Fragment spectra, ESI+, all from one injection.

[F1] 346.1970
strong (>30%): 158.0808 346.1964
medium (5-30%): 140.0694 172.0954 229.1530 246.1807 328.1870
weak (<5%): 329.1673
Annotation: Ion C15H28N3O6+, likely [M+H]+ of C15H27N3O6; structure open. RT = 1.0 min.
Candidates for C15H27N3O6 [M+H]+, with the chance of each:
  O=C(O)CCC(=O)NCCCCNCCCNC(=O)CCC(=O)O (in silico), p=22%
  none of these, p=78%
Peaks:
  140.0694 = C7H10NO2+
  158.0808 = C7H12NO3+
  246.1807 = C11H24N3O3+
  346.1964 = C15H28N3O6+ precursor

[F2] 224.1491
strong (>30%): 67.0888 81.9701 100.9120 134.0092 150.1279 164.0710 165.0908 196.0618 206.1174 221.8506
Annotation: No annotation. RT = 2.1 min

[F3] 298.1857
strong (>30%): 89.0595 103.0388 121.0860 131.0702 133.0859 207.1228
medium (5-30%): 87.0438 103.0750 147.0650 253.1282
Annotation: Ion C12H28NO7+, likely [M+NH4]+ of C12H24O7; structure open. RT = 2.9 min.
Candidates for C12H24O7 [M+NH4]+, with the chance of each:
  CCOC(=O)COCCOCCOCCOCCO, p=48%
  none of these, p=52%
Peaks:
  87.0438 = C4H7O2+
  89.0595 = C4H9O2+
  103.0388 = C4H7O3+
  103.0750 = C5H11O2+
  121.0860 = C5H13O3+
  131.0702 = C6H11O3+
  133.0859 = C6H13O3+
  147.0650 = C6H11O4+
  207.1228 = C9H19O5+ (C3H9NO2 lost)
  253.1282 = C10H21O7+ (C2H7N lost)

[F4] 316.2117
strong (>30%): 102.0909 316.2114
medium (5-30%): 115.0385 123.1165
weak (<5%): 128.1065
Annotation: Ion C16H30NO5+, likely [M+H]+ of C16H29NO5; structure open. RT = 3.3 min.
Candidates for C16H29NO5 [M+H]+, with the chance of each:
  COC(=O)CCC(=O)OCCN1C(C)(C)CC(O)CC1(C)C, p=11%
  CC1(C)CC(OC(=O)CCCC(=O)O)CC(C)(C)N1CCO (in silico), p=3%
  COC(=O)CCC(=O)OC1CC(C)(C)N(CCO)C(C)(C)C1 (in silico), p=3%
  none of these, p=83%
Peaks:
  102.0909 = C5H12NO+
  115.0385 = C5H7O3+
  123.1165 = C9H15+
  128.1065 = C7H14NO+
  316.2114 = C16H30NO5+ precursor

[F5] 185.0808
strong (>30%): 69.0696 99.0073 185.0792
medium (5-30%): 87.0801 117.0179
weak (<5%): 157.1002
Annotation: The ion is C9H13O4+. RT = 4.8 min.
Peaks:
  69.0696 = C5H9+
  87.0801 = C5H11O+ (C4H2O3 lost)
  99.0073 = C4H3O3+ (C5H10O lost)
  117.0179 = C4H5O4+ (C5H8 lost)
  185.0792 = C9H13O4+ precursor

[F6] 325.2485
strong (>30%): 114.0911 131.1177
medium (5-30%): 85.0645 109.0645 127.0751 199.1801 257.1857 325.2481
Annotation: Ion C18H33N2O3+, likely [M+H]+ of C18H32N2O3; structure open. RT = 5.1 min.
Peaks:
  85.0645 = C5H9O+
  109.0645 = C7H9O+
  114.0911 = C6H12NO+
  127.0751 = C7H11O2+
  131.1177 = C6H15N2O+
  199.1801 = C11H23N2O+
  257.1857 = C13H25N2O3+ (C5H8 lost)
  325.2481 = C18H33N2O3+ precursor

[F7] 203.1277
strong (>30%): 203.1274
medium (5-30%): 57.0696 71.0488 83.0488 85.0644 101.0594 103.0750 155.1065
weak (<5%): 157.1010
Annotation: The ion is C10H19O4+. RT = 5.5 min.
Peaks:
  57.0696 = C4H9+
  71.0488 = C4H7O+
  83.0488 = C5H7O+
  85.0644 = C5H9O+
  101.0594 = C5H9O2+
  103.0750 = C5H11O2+
  155.1065 = C9H15O2+ (CH4O2 lost)
  203.1274 = C10H19O4+ precursor

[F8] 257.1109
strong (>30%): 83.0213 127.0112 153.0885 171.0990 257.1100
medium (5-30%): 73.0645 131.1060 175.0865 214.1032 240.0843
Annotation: Ion C9H18N2NaO5+, likely [M+Na]+ of C9H18N2O5; structure open. RT = 5.7 min.
Peaks:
  73.0645 = C4H9O+
  127.0112 = C2H4N2NaO3+
  131.1060 = C7H15O2+
  153.0885 = C7H14NaO2+
  171.0990 = C7H16NaO3+ (C2H2N2O2 lost)
  240.0843 = C9H15NNaO5+ (NH3 lost)
  257.1100 = C9H18N2NaO5+ precursor

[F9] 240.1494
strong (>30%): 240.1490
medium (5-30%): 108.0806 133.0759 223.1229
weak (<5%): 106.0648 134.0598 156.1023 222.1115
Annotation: [M+H]+ of C15H17N3: Ditolylguanidine, Cc1ccccc1N=C(N)Nc1ccccc1C. RT = 6.0 min.
Candidates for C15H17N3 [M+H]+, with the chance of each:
  Ditolylguanidine, Cc1ccccc1N=C(N)Nc1ccccc1C, p=95%
  none of these, p=5%
Peaks:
  106.0648 = C7H8N+
  108.0806 = C7H10N+
  133.0759 = C8H9N2+
  223.1229 = C15H15N2+ (NH3 lost)
  240.1490 = C15H18N3+ precursor

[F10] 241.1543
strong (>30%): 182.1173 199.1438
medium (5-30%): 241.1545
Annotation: Ion C12H21N2O3+, likely [M+H]+ of C12H20N2O3; structure open. RT = 6.2 min.
Peaks:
  182.1173 = C10H16NO2+ (C2H5NO lost)
  199.1438 = C10H19N2O2+ (C2H2O lost)
  241.1545 = C12H21N2O3+ precursor

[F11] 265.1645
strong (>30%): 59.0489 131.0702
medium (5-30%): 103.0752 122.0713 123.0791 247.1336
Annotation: Ion C12H25O6+, likely [M+H]+ of C12H24O6; structure open. RT = 6.8 min.
Peaks:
  59.0489 = C3H7O+
  103.0752 = C5H11O2+
  131.0702 = C6H11O3+

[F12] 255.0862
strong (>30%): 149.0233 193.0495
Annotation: Ion C12H15O6+, likely [M+H]+ of C12H14O6; structure open. RT = 6.9 min.
Candidates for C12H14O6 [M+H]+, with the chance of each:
  Bis(2-Hydroxyethyl) terephthalate, O=C(OCCO)c1ccc(C(=O)OCCO)cc1, p=15%
  bis(2-hydroxyethyl) benzene-1,2-dicarboxylate, O=C(OCCO)c1ccccc1C(=O)OCCO, p=13%
  none of these, p=72%
Peaks:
  149.0233 = C8H5O3+
  193.0495 = C10H9O4+ (C2H6O2 lost)

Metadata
Source given for the study: environmental samples
Acquired on: Q Exactive
Preparation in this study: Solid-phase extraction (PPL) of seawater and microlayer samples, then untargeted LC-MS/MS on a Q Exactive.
Run details: material: filter; extract: solid-phase extraction (PPL); setting: seaspray mesocosm
Data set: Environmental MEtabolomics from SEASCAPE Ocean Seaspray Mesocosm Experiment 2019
